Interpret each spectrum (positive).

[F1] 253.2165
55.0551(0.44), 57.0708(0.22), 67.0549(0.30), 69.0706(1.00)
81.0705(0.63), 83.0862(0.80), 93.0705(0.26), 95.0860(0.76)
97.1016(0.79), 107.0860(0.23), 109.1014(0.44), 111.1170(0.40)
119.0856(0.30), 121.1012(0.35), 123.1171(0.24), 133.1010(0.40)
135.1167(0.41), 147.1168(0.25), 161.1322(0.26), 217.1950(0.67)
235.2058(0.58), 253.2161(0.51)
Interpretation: Composition C16H29O2+; not identified further. Class: Fatty Acyls. tR 2.9 min.
Fragment ions: 253.2161 precursor | 235.2058 C16H27O+ | 217.1950 C16H25+ | 135.1167 C10H15+ | 133.1010 C10H13+ | 123.1171 C9H15+ | 121.1012 C9H13+ | 119.0856 C9H11+ | 111.1170 C8H15+ | 109.1014 C8H13+ | 107.0860 C8H11+ | 97.1016 C7H13+ | 95.0860 C7H11+ | 93.0705 C7H9+ | 83.0862 C6H11+ | 81.0705 C6H9+ | 69.0706 C5H9+ | 67.0549 C5H7+ | 57.0708 C4H9+ | 55.0551 C4H7+

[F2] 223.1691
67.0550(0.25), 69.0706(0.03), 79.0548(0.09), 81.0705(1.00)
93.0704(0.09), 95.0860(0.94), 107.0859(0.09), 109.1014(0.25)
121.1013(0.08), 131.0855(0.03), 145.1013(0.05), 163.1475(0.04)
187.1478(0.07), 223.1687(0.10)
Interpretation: Composition C14H23O2+; not identified further. tR 2.9 min.
Fragment ions: 223.1687 precursor | 187.1478 C14H19+ | 145.1013 C11H13+ | 121.1013 C9H13+ | 109.1014 C8H13+ | 107.0859 C8H11+ | 95.0860 C7H11+ | 93.0704 C7H9+ | 81.0705 C6H9+ | 79.0548 C6H7+ | 67.0550 C5H7+

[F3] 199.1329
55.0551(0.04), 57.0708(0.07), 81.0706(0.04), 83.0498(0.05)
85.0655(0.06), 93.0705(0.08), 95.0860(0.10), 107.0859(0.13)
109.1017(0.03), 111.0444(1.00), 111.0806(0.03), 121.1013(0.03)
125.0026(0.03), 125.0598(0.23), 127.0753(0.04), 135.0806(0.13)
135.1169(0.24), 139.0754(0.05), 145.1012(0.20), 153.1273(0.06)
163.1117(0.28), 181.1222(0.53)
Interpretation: Composition C11H19O3+; not identified further. tR 2.9 min.
Fragment ions: 181.1222 C11H17O2+ | 163.1117 C11H15O+ | 153.1273 C10H17O+ | 145.1012 C11H13+ | 139.0754 C8H11O2+ | 135.1169 C10H15+ | 135.0806 C9H11O+ | 125.0598 C7H9O2+ | 111.0444 C6H7O2+ | 107.0859 C8H11+ | 95.0860 C7H11+ | 93.0705 C7H9+ | 85.0655 C5H9O+ | 83.0498 C5H7O+ | 57.0708 C4H9+ | 55.0551 C4H7+

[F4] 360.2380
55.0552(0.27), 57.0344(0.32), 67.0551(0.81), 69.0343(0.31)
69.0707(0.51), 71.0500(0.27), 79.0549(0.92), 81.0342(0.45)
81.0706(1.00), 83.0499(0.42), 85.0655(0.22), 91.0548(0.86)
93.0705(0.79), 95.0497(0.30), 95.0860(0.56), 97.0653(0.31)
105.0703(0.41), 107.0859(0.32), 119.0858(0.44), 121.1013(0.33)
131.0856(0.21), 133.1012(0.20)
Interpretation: C18H34NO6+; most likely C18H30O6 as [M+NH4]+. No structure assigned. tR 3.4 min.
Fragment ions: 133.1012 C10H13+ | 131.0856 C10H11+ | 121.1013 C9H13+ | 119.0858 C9H11+ | 107.0859 C8H11+ | 105.0703 C8H9+ | 97.0653 C6H9O+ | 95.0860 C7H11+ | 95.0497 C6H7O+ | 93.0705 C7H9+ | 91.0548 C7H7+ | 85.0655 C5H9O+ | 83.0499 C5H7O+ | 81.0706 C6H9+ | 81.0342 C5H5O+ | 79.0549 C6H7+ | 71.0500 C4H7O+ | 69.0707 C5H9+ | 69.0343 C4H5O+ | 67.0551 C5H7+ | 57.0344 C3H5O+ | 55.0552 C4H7+

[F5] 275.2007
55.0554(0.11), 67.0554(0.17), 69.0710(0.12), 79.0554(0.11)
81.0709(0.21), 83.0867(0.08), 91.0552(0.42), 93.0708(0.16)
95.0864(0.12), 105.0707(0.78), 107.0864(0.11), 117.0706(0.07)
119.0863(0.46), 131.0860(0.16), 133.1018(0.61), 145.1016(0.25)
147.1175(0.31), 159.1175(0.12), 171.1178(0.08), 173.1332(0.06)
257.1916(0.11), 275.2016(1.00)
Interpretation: Composition C18H27O2+; not identified further. Class: Fatty Acyls. tR 3.1 min.
Fragment ions: 275.2016 precursor | 257.1916 C18H25O+ | 173.1332 C13H17+ | 171.1178 C13H15+ | 159.1175 C12H15+ | 147.1175 C11H15+ | 145.1016 C11H13+ | 133.1018 C10H13+ | 131.0860 C10H11+ | 119.0863 C9H11+ | 117.0706 C9H9+ | 107.0864 C8H11+ | 105.0707 C8H9+ | 95.0864 C7H11+ | 93.0708 C7H9+ | 91.0552 C7H7+ | 83.0867 C6H11+ | 81.0709 C6H9+ | 79.0554 C6H7+ | 69.0710 C5H9+ | 67.0554 C5H7+

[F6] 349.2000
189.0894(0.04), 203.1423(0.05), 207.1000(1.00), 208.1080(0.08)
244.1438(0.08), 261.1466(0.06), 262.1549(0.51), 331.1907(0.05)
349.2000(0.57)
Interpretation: C18H30NaO5+; most likely C18H30O5 as [M+Na]+. No structure assigned. tR 3.1 min.
Fragment ions: 349.2000 precursor | 331.1907 C18H28NaO4+ | 261.1466 C14H22NaO3+ | 207.1000 C10H16NaO3+

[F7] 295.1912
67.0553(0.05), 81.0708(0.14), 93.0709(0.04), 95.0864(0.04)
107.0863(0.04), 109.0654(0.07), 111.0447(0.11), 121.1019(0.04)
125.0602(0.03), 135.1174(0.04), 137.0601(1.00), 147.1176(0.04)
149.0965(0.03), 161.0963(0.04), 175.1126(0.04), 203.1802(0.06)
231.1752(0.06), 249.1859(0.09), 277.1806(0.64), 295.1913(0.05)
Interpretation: C17H27O4+; most likely C17H26O4 as [M+H]+. No structure assigned. tR 3.3 min.
Fragment ions: 295.1913 precursor | 277.1806 C17H25O3+ | 249.1859 C16H25O2+ | 231.1752 C16H23O+ | 203.1802 C15H23+ | 175.1126 C12H15O+ | 161.0963 C11H13O+ | 147.1176 C11H15+ | 137.0601 C8H9O2+ | 135.1174 C10H15+ | 111.0447 C6H7O2+ | 109.0654 C7H9O+ | 107.0863 C8H11+ | 95.0864 C7H11+ | 81.0708 C6H9+ | 67.0553 C5H7+

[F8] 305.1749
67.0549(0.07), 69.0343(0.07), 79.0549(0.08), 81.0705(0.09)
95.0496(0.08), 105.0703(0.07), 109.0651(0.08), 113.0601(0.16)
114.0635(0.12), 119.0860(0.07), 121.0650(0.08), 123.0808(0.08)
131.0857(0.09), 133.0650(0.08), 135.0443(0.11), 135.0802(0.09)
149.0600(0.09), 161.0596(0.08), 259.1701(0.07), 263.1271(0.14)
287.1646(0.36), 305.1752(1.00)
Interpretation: Composition C18H25O4+; not identified further. tR 3.1 min.
Fragment ions: 305.1752 precursor | 287.1646 C18H23O3+ | 263.1271 C15H19O4+ | 259.1701 C17H23O2+ | 161.0596 C10H9O2+ | 149.0600 C9H9O2+ | 135.0802 C9H11O+ | 135.0443 C8H7O2+ | 133.0650 C9H9O+ | 131.0857 C10H11+ | 123.0808 C8H11O+ | 121.0650 C8H9O+ | 119.0860 C9H11+ | 113.0601 C6H9O2+ | 109.0651 C7H9O+ | 105.0703 C8H9+ | 95.0496 C6H7O+ | 81.0705 C6H9+ | 79.0549 C6H7+ | 69.0343 C4H5O+ | 67.0549 C5H7+

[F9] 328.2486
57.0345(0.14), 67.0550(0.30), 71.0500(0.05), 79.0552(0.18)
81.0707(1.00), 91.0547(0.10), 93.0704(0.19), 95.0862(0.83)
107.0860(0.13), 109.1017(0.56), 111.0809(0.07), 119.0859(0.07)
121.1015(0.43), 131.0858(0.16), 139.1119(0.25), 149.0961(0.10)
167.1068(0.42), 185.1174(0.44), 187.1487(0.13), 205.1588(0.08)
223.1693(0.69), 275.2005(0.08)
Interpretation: C18H34NO4+; most likely C18H30O4 as [M+NH4]+. No structure assigned. tR 3.0 min.
Fragment ions: 275.2005 C18H27O2+ | 223.1693 C14H23O2+ | 185.1174 C10H17O3+ | 167.1068 C10H15O2+ | 149.0961 C10H13O+ | 139.1119 C9H15O+ | 131.0858 C10H11+ | 121.1015 C9H13+ | 119.0859 C9H11+ | 111.0809 C7H11O+ | 109.1017 C8H13+ | 107.0860 C8H11+ | 95.0862 C7H11+ | 93.0704 C7H9+ | 91.0547 C7H7+ | 81.0707 C6H9+ | 79.0552 C6H7+ | 71.0500 C4H7O+ | 67.0550 C5H7+ | 57.0345 C3H5O+

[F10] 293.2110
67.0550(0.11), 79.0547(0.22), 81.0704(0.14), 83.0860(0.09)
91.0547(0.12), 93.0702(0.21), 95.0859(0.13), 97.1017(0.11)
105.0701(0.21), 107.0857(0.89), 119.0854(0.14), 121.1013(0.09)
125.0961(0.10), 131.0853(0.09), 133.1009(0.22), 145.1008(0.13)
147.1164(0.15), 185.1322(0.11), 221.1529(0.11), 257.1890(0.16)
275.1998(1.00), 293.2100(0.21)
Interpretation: Composition C18H29O3+; not identified further. Class: Fatty Acyls. tR 3.0 min.
Fragment ions: 293.2100 precursor | 275.1998 C18H27O2+ | 257.1890 C18H25O+ | 221.1529 C14H21O2+ | 147.1164 C11H15+ | 145.1008 C11H13+ | 133.1009 C10H13+ | 131.0853 C10H11+ | 125.0961 C8H13O+ | 121.1013 C9H13+ | 119.0854 C9H11+ | 107.0857 C8H11+ | 105.0701 C8H9+ | 97.1017 C7H13+ | 95.0859 C7H11+ | 93.0702 C7H9+ | 91.0547 C7H7+ | 83.0860 C6H11+ | 81.0704 C6H9+ | 79.0547 C6H7+ | 67.0550 C5H7+

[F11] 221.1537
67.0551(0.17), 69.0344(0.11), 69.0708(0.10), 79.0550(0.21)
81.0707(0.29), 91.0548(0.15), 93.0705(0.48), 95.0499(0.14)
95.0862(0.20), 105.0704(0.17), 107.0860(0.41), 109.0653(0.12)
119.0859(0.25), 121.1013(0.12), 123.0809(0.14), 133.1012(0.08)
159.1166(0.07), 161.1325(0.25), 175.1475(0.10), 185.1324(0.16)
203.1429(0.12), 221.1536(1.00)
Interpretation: Composition C14H21O2+; not identified further. tR 3.1 min.
Fragment ions: 221.1536 precursor | 203.1429 C14H19O+ | 185.1324 C14H17+ | 175.1475 C13H19+ | 161.1325 C12H17+ | 159.1166 C12H15+ | 133.1012 C10H13+ | 123.0809 C8H11O+ | 121.1013 C9H13+ | 119.0859 C9H11+ | 109.0653 C7H9O+ | 107.0860 C8H11+ | 105.0704 C8H9+ | 95.0862 C7H11+ | 95.0499 C6H7O+ | 93.0705 C7H9+ | 91.0548 C7H7+ | 81.0707 C6H9+ | 79.0550 C6H7+ | 69.0708 C5H9+ | 69.0344 C4H5O+ | 67.0551 C5H7+

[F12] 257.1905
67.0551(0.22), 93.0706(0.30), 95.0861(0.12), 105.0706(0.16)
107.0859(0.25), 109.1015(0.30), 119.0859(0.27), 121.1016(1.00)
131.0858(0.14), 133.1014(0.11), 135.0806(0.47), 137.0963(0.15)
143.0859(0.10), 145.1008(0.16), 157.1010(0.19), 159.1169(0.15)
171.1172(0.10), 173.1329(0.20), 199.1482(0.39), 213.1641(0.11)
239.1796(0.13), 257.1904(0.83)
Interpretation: Composition C18H25O+; not identified further. Class: Prenol lipids. tR 3.4 min.
Fragment ions: 257.1904 precursor | 239.1796 C18H23+ | 213.1641 C16H21+ | 199.1482 C15H19+ | 173.1329 C13H17+ | 171.1172 C13H15+ | 159.1169 C12H15+ | 157.1010 C12H13+ | 145.1008 C11H13+ | 143.0859 C11H11+ | 137.0963 C9H13O+ | 135.0806 C9H11O+ | 133.1014 C10H13+ | 131.0858 C10H11+ | 121.1016 C9H13+ | 119.0859 C9H11+ | 109.1015 C8H13+ | 107.0859 C8H11+ | 105.0706 C8H9+ | 95.0861 C7H11+ | 93.0706 C7H9+ | 67.0551 C5H7+

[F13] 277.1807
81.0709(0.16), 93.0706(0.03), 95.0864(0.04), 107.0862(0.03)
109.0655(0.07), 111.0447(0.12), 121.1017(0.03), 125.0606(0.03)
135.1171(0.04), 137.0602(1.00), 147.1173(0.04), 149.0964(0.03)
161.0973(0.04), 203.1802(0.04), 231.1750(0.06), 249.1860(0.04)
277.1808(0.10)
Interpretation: Composition C17H25O3+; not identified further. tR 3.3 min.
Fragment ions: 277.1808 precursor | 249.1860 C16H25O2+ | 231.1750 C16H23O+ | 203.1802 C15H23+ | 137.0602 C8H9O2+ | 111.0447 C6H7O2+ | 109.0655 C7H9O+ | 81.0709 C6H9+

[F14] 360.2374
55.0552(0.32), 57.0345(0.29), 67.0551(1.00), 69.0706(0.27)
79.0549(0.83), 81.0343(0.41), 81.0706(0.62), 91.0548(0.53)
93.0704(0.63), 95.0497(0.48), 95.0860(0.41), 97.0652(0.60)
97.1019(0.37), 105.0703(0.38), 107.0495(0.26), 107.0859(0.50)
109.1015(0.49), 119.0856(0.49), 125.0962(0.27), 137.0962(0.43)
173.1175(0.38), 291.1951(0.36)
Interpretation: C18H34NO6+; most likely C18H30O6 as [M+NH4]+. No structure assigned. tR 2.7 min.
Fragment ions: 173.1175 C9H17O3+ | 137.0962 C9H13O+ | 125.0962 C8H13O+ | 119.0856 C9H11+ | 109.1015 C8H13+ | 107.0859 C8H11+ | 107.0495 C7H7O+ | 105.0703 C8H9+ | 97.1019 C7H13+ | 97.0652 C6H9O+ | 95.0860 C7H11+ | 95.0497 C6H7O+ | 93.0704 C7H9+ | 91.0548 C7H7+ | 81.0706 C6H9+ | 81.0343 C5H5O+ | 79.0549 C6H7+ | 69.0706 C5H9+ | 67.0551 C5H7+ | 57.0345 C3H5O+ | 55.0552 C4H7+

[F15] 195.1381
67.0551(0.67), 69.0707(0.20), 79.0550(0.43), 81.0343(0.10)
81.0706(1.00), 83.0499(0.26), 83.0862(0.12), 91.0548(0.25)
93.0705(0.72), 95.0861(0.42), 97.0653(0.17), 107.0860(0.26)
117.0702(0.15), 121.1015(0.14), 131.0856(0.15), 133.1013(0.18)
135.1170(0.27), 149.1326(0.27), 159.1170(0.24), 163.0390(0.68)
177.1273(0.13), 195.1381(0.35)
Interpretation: Composition C12H19O2+; not identified further. tR 3.4 min.
Fragment ions: 195.1381 precursor | 177.1273 C12H17O+ | 159.1170 C12H15+ | 149.1326 C11H17+ | 135.1170 C10H15+ | 133.1013 C10H13+ | 131.0856 C10H11+ | 121.1015 C9H13+ | 117.0702 C9H9+ | 107.0860 C8H11+ | 97.0653 C6H9O+ | 95.0861 C7H11+ | 93.0705 C7H9+ | 91.0548 C7H7+ | 83.0862 C6H11+ | 83.0499 C5H7O+ | 81.0706 C6H9+ | 81.0343 C5H5O+ | 79.0550 C6H7+ | 69.0707 C5H9+ | 67.0551 C5H7+

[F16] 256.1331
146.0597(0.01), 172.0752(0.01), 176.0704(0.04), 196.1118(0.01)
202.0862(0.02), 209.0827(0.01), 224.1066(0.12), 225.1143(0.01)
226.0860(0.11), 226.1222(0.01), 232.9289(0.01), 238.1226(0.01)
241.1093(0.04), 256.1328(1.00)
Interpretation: Composition C16H18NO2+; not identified further. Class: Quinolines and derivatives. tR 2.6 min.
Fragment ions: 256.1328 precursor | 241.1093 C15H15NO2+• | 238.1226 C16H16NO+ | 226.1222 C15H16NO+ | 226.0860 C14H12NO2+ | 224.1066 C15H14NO+ | 202.0862 C12H12NO2+ | 196.1118 C14H14N+ | 176.0704 C10H10NO2+ | 172.0752 C11H10NO+ | 146.0597 C9H8NO+

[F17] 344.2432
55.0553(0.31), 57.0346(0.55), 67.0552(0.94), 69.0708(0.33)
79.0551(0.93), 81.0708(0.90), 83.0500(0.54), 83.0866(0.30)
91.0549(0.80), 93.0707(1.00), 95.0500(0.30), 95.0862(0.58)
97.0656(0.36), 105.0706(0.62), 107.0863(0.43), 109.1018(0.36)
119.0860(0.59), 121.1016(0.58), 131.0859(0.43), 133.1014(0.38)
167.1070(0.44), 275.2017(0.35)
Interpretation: C18H34NO5+; most likely C18H30O5 as [M+NH4]+. No structure assigned. tR 3.2 min.
Fragment ions: 167.1070 C10H15O2+ | 133.1014 C10H13+ | 131.0859 C10H11+ | 121.1016 C9H13+ | 119.0860 C9H11+ | 109.1018 C8H13+ | 107.0863 C8H11+ | 105.0706 C8H9+ | 97.0656 C6H9O+ | 95.0862 C7H11+ | 95.0500 C6H7O+ | 93.0707 C7H9+ | 91.0549 C7H7+ | 83.0866 C6H11+ | 83.0500 C5H7O+ | 81.0708 C6H9+ | 79.0551 C6H7+ | 69.0708 C5H9+ | 67.0552 C5H7+ | 57.0346 C3H5O+ | 55.0553 C4H7+

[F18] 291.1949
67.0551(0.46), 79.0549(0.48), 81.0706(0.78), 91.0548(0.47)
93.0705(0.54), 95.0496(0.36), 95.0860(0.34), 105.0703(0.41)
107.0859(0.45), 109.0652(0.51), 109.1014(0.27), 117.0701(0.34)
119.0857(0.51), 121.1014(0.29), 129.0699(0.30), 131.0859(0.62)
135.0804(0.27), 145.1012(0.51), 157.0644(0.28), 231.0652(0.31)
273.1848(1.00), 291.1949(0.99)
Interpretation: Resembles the [M+H-H2O]+ spectrum of FA 18:3;O2 (m/z 293.2111); the precursor differs by -H2. Ion formula C18H27O3+. The link is tentative. Possibly an in-source product of F14. tR 2.7 min.
Fragment ions: 291.1949 precursor | 273.1848 C18H25O2+ | 145.1012 C11H13+ | 135.0804 C9H11O+ | 131.0859 C10H11+ | 129.0699 C10H9+ | 121.1014 C9H13+ | 119.0857 C9H11+ | 117.0701 C9H9+ | 109.1014 C8H13+ | 109.0652 C7H9O+ | 107.0859 C8H11+ | 105.0703 C8H9+ | 95.0860 C7H11+ | 95.0496 C6H7O+ | 93.0705 C7H9+ | 91.0548 C7H7+ | 81.0706 C6H9+ | 79.0549 C6H7+ | 67.0551 C5H7+

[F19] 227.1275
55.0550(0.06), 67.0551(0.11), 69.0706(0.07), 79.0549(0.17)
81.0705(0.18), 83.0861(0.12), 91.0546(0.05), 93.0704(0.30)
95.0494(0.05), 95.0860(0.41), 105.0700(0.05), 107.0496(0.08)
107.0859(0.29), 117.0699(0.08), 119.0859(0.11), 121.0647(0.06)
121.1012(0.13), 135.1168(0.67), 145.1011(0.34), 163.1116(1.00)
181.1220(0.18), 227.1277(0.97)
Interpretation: Composition C12H19O4+; not identified further. tR 2.3 min.
Fragment ions: 227.1277 precursor | 181.1220 C11H17O2+ | 163.1116 C11H15O+ | 145.1011 C11H13+ | 135.1168 C10H15+ | 121.1012 C9H13+ | 121.0647 C8H9O+ | 119.0859 C9H11+ | 117.0699 C9H9+ | 107.0859 C8H11+ | 107.0496 C7H7O+ | 105.0700 C8H9+ | 95.0860 C7H11+ | 95.0494 C6H7O+ | 93.0704 C7H9+ | 91.0546 C7H7+ | 83.0861 C6H11+ | 81.0705 C6H9+ | 79.0549 C6H7+ | 69.0706 C5H9+ | 67.0551 C5H7+ | 55.0550 C4H7+

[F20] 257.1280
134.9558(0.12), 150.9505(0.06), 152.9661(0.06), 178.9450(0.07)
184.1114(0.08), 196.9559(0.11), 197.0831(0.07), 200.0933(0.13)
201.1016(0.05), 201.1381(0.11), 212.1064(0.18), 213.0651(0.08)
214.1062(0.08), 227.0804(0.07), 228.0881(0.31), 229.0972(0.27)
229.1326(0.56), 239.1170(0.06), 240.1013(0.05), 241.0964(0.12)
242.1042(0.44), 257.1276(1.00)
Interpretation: Composition C15H17N2O2+; not identified further. tR 2.3 min.
Fragment ions: 257.1276 precursor | 242.1042 C14H14N2O2+• | 241.0964 C14H13N2O2+ | 240.1013 C15H14NO2+ | 239.1170 C15H15N2O+ | 229.1326 C14H17N2O+ | 229.0972 C13H13N2O2+ | 213.0651 C12H9N2O2+ | 212.1064 C14H14NO+ | 201.1381 C13H17N2+ | 201.1016 C12H13N2O+ | 197.0831 C13H11NO+• | 184.1114 C13H14N+

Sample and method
Source: Plumeria rubra
Instrument: Q Exactive
Study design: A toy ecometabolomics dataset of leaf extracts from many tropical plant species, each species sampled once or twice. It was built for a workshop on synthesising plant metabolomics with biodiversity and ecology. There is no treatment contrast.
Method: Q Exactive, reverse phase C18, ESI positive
Extract: ethyl acetate (100%)
Material: leaves
Title: sdiv ecometabolomics toydataset
